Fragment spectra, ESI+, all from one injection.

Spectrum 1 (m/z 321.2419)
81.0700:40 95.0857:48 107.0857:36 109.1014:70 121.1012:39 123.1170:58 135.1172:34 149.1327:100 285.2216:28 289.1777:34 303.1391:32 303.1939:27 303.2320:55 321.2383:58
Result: Likely formula C20H32O3 ([M+H]+, ion C20H33O3+). Likely class: Prenol lipids. Confidence 0.80. tR 18.7 min.
Annotated peaks: 81.0700: C6H9+; 95.0857: C7H11+; 107.0857: C8H11+; 109.1014: C8H13+; 121.1012: C9H13+; 123.1170: C9H15+ loss of C11H18O3; 135.1172: C10H15+ loss of C10H18O3; 149.1327: C11H17+ loss of C9H16O3; 285.2216: C20H29O+ loss of 2 H2O; 303.2320: C20H31O2+ loss of H2O

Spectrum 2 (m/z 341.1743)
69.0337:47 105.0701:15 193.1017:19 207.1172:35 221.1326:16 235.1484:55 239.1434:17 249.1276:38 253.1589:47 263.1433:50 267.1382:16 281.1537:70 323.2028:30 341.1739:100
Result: Formula only (level 4): ion C21H25O4+; adduct uncertain. tR 19.1 min.
Annotated peaks: 69.0337: C4H5O+; 105.0701: C8H9+; 193.1017: C15H13+ loss of C6H12O4; 207.1172: C16H15+ loss of C5H10O4; 221.1326: C17H17+ loss of C4H8O4; 235.1484: C18H19+ loss of C3H6O4; 239.1434: C17H19O+ loss of C4H6O3; 249.1276: C18H17O+ loss of C3H8O3; 253.1589: C18H21O+ loss of C3H4O3; 263.1433: C19H19O+ loss of C2H6O3; 267.1382: C18H19O2+ loss of C3H6O2; 281.1537: C19H21O2+ loss of C2H4O2; 341.1739: C21H25O4+ precursor

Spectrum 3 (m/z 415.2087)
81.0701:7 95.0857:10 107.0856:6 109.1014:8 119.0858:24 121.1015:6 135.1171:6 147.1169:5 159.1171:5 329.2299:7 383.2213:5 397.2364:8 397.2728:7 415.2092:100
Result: Ion formula C22H32NaO6+; adduct and structure open. Confidence 0.90. tR 18.8 min.
Annotated peaks: 81.0701: C6H9+; 95.0857: C7H11+; 107.0856: C8H11+; 109.1014: C8H13+; 119.0858: C9H11+; 121.1015: C9H13+; 135.1171: C10H15+; 147.1169: C11H15+; 159.1171: C12H15+; 415.2092: C22H32NaO6+ precursor

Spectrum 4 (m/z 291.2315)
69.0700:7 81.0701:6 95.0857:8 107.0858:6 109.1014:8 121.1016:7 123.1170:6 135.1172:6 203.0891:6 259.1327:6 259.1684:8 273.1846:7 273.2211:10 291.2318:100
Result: Ion formula C19H31O2+; adduct and structure open. Confidence 1.00. tR 19.3 min.
Annotated peaks: 69.0700: C5H9+; 81.0701: C6H9+; 95.0857: C7H11+ loss of C12H20O2; 107.0858: C8H11+ loss of C11H20O2; 109.1014: C8H13+ loss of C11H18O2; 121.1016: C9H13+ loss of C10H18O2; 123.1170: C9H15+ loss of C10H16O2; 135.1172: C10H15+ loss of C9H16O2; 273.2211: C19H29O+ loss of H2O; 291.2318: C19H31O2+ precursor
Structure candidates for C19H30O2 [M+H]+, most likely first: 10% 4-Androstenediol, CC12CCC(O)C=C1CCC1C2CCC2(C)C(O)CCC12; 90% not listed

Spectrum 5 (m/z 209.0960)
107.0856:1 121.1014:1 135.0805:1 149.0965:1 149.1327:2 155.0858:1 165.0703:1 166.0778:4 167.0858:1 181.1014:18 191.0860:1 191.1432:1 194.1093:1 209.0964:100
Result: Ion formula C15H13O+; adduct and structure open. Confidence 1.00. tR 19.2 min.
Annotated peaks: 155.0858: C12H11+ loss of C3H2O; 165.0703: C13H9+ loss of C2H4O; 166.0778: C13H10+•; 167.0858: C13H11+ loss of C2H2O; 181.1014: C14H13+ loss of CO; 191.0860: C15H11+ loss of H2O; 209.0964: C15H13O+ precursor

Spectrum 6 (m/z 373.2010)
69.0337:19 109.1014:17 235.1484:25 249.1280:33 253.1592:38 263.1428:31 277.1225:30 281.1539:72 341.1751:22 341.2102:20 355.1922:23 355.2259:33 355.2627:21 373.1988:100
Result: Best ion formula, uncertain: C22H29O5+. Confidence 0.79. tR 19.1 min.
Annotated peaks: 69.0337: C4H5O+; 109.1014: C8H13+; 235.1484: C18H19+ loss of C4H10O5; 253.1592: C18H21O+ loss of C4H8O4; 263.1428: C19H19O+ loss of C3H10O4; 277.1225: C19H17O2+ loss of C3H12O3; 281.1539: C19H21O2+ loss of C3H8O3; 341.1751: C21H25O4+ loss of CH4O; 355.1922: C22H27O4+ loss of H2O; 373.1988: C22H29O5+ precursor

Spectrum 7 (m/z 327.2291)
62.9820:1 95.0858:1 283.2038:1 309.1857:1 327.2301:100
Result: Ion formula C20H32NaO2+; adduct and structure open. Confidence 0.93. tR 20.2 min.
Annotated peaks: 95.0858: C7H11+; 283.2038: C18H28NaO+ loss of C2H4O; 327.2301: C20H32NaO2+ precursor

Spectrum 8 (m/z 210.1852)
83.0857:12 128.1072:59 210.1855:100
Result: Ion formula C13H24NO+; adduct and structure open. Confidence 1.00. tR 18.6 min.
Annotated peaks: 83.0857: C6H11+ loss of C7H13NO; 128.1072: C7H14NO+ loss of C6H10; 210.1855: C13H24NO+ precursor

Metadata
MS platform: Q Exactive HF
Preparation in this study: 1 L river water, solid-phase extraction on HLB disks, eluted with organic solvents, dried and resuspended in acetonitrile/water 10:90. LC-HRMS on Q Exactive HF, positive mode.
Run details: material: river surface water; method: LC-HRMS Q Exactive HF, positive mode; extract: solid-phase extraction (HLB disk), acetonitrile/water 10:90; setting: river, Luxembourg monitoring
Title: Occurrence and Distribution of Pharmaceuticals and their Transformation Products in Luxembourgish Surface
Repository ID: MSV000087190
